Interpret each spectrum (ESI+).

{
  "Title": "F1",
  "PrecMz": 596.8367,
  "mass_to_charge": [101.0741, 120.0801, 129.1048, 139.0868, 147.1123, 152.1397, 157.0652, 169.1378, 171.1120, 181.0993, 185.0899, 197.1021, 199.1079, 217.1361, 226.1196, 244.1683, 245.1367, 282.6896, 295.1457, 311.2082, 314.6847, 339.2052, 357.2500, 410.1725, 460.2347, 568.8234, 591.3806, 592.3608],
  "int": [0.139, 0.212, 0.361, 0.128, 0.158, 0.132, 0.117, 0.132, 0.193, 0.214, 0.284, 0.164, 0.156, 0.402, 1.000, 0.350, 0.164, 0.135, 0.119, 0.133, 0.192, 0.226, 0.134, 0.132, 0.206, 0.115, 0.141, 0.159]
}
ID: Unknown. Retention time: 237 s.

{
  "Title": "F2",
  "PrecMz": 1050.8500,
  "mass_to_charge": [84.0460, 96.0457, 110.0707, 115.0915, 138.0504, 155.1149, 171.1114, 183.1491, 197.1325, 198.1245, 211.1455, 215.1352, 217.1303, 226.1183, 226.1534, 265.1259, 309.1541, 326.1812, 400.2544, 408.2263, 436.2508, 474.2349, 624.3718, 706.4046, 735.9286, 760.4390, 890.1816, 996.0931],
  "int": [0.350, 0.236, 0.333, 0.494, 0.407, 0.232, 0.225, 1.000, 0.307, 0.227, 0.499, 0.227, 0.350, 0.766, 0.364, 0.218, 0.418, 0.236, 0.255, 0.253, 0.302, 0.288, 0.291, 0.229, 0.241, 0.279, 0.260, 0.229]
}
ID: No annotation. Retention time: 304 s.

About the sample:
Organism: Homo sapiens
Acquired on: maXis
Material: breast milk
Method: RPLC positive mode, maXis impact HD
Project: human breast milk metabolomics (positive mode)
Keywords: breast milk, prenatal, drugs
